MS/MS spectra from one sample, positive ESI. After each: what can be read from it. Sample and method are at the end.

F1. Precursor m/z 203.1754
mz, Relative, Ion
186.1487, 3, 
185.1648, 4, 
168.1383, 8, C10H18NO+
157.1335, 3, 
132.1019, 11, C6H14NO2+
129.1387, 7, C7H17N2+
126.0552, 2, 
114.0916, 9, C6H12NO+
114.0552, 3, 
112.1123, 11, C7H14N+
97.0288, 3, 
96.0447, 3, 
86.0970, 24, C5H12N+
84.0814, 7, C5H10N+
84.0450, 3, 
72.0815, 100, C4H10N+
71.0499, 2, 
70.0659, 5, C4H8N+
68.0502, 2, 
60.0452, 5, C2H6NO+
58.0659, 2, 
Interpretation: Ion C10H23N2O2+, likely [M+H]+ of C10H22N2O2; structure open. (p = 0.91). Energy setting: 27.5.
Candidates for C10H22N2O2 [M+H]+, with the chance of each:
- CC(C)CC(NCCCCN)C(=O)O (12%)
- N-(4-aminobutyl)-6-hydroxyhexanamide, NCCCCNC(=O)CCCCCO (9%)
- CCCC(O)CC(=O)NCCCCN (in silico) (9%)
- not listed (70%)

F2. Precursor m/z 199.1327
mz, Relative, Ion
181.1221, 39, C11H17O2+
163.1118, 27, C11H15O+
153.1273, 48, C10H17O+
139.1117, 100, C9H15O+
135.1168, 27, C10H15+
127.0755, 69, C7H11O2+
125.0598, 24, C7H9O2+
121.1013, 78, C9H13+
116.9721, 24, 
113.0600, 24, C6H9O2+
111.0807, 41, C7H11O+
107.0858, 24, C8H11+
101.0601, 41, C5H9O2+
101.0237, 24, C4H5O3+
97.0653, 29, C6H9O+
93.0704, 39, C7H9+
85.0654, 31, C5H9O+
85.0291, 24, C4H5O2+
81.0706, 35, C6H9+
69.0706, 70, C5H9+
67.0549, 36, C5H7+
55.0551, 60, C4H7+
Interpretation: Ion formula C11H19O3+; adduct and structure open. (p = 1.00). Energy setting: 27.5.

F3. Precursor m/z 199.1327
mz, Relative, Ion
181.1221, 39, C11H17O2+
163.1118, 27, C11H15O+
153.1273, 48, C10H17O+
139.1117, 100, C9H15O+
135.1168, 27, C10H15+
127.0755, 69, C7H11O2+
125.0598, 24, C7H9O2+
121.1013, 78, C9H13+
116.9721, 24, 
113.0600, 24, C6H9O2+
111.0807, 41, C7H11O+
107.0858, 24, C8H11+
101.0601, 41, C5H9O2+
101.0237, 24, C4H5O3+
97.0653, 29, C6H9O+
93.0704, 39, C7H9+
85.0654, 31, C5H9O+
85.0291, 24, C4H5O2+
81.0706, 35, C6H9+
69.0706, 70, C5H9+
67.0549, 36, C5H7+
55.0551, 60, C4H7+
Interpretation: Ion formula C11H19O3+; adduct and structure open. (p = 1.00). Energy setting: 27.5.

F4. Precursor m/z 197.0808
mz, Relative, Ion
179.1067, 6, 
179.0707, 3, 
173.9848, 14, 
155.9742, 7, 
150.9688, 24, 
150.1276, 3, 
135.1169, 4, 
133.1012, 5, 
132.9583, 8, 
129.9951, 6, 
123.0443, 4, C7H7O2+
111.9847, 7, 
107.0858, 5, C8H11+
105.0702, 3, 
105.0339, 100, C7H5O+
100.0761, 7, 
95.0496, 11, C6H7O+
79.0549, 4, C6H7+
72.9379, 5, 
70.9586, 8, 
69.0706, 5, C5H9+
53.0395, 3, 
Interpretation: Ion C10H13O4+, likely [M+H]+ of C10H12O4; structure open. (p = 0.99). Energy setting: 27.5.
Candidates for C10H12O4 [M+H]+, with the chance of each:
- 2,3-dihydroxypropyl benzoate, O=C(OCC(O)CO)c1ccccc1 (22%)
- not listed (78%)

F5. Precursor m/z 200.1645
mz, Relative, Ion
177.9804, 3, 
153.0070, 4, 
134.9964, 11, 
124.0760, 2, 
118.9676, 5, 
116.9859, 6, 
98.9758, 4, 
96.0811, 2, 
86.0970, 10, C5H12N+
84.0815, 2, 
70.0658, 100, C4H8N+
69.0707, 3, 
58.0659, 2, 
56.9656, 6, 
Interpretation: Ion formula C11H22NO2+; adduct and structure open. (p = 0.99). Energy setting: 27.5.

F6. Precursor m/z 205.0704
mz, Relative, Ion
159.1167, 29, 
149.0233, 42, 
145.1013, 51, 
145.0493, 19, C6H9O4+
127.0392, 60, C6H7O3+
121.0651, 23, 
119.0857, 23, 
117.0701, 16, 
109.0288, 42, C6H5O2+
107.0858, 17, 
105.0704, 22, 
99.0445, 33, C5H7O2+
97.0289, 59, C5H5O2+
93.0706, 21, C7H9+
91.0547, 17, C7H7+
85.0290, 100, C4H5O2+
81.0342, 85, C5H5O+
73.0290, 21, C3H5O2+
69.0343, 86, C4H5O+
61.0292, 20, C2H5O2+
57.0343, 24, C3H5O+
53.0394, 15, C4H5+
Interpretation: Ion formula C8H13O6+; adduct and structure open. (p = 0.95). Energy setting: 27.5.

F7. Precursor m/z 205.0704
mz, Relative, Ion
187.0599, 16, C8H11O5+
159.1169, 19, 
149.0233, 32, 
145.1009, 30, 
145.0495, 17, C6H9O4+
131.0856, 10, 
127.0391, 58, C6H7O3+
121.0651, 14, 
109.0287, 36, C6H5O2+
105.0702, 19, 
99.0445, 21, C5H7O2+
97.0288, 40, C5H5O2+
93.0703, 12, C7H9+
91.0546, 11, C7H7+
85.0290, 100, C4H5O2+
81.0341, 66, C5H5O+
73.0291, 19, C3H5O2+
71.0498, 13, C4H7O+
69.0342, 77, C4H5O+
61.0293, 17, C2H5O2+
57.0344, 14, C3H5O+
53.0393, 11, C4H5+
Interpretation: Ion formula C8H13O6+; adduct and structure open. (p = 0.95). Energy setting: 27.5.

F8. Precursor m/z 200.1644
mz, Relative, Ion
200.1645, 25, C11H22NO2+ (precursor)
177.9801, 5, 
168.1383, 12, C10H18NO+
142.1226, 60, C8H16NO+
140.1068, 18, C8H14NO+
134.9963, 10, 
126.1278, 100, C8H16N+
124.1120, 5, C8H14N+
118.9678, 6, 
116.9861, 8, 
98.9757, 6, 
84.0814, 4, 
81.0705, 17, C6H9+
79.0549, 3, 
72.0815, 9, C4H10N+
71.0499, 25, C4H7O+
70.0659, 77, C4H8N+
69.0707, 3, 
61.0292, 7, C2H5O2+
59.0500, 3, 
56.9656, 4, 
55.0550, 3, 
Interpretation: Ion formula C11H22NO2+; adduct and structure open. (p = 0.93). Energy setting: 27.5.

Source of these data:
Source given for the study: Vachellia farnesiana
MS platform: Q Exactive
Dataset: Reference metabolome of Vachellia farnesiana, several tissues, redundant spectra removed
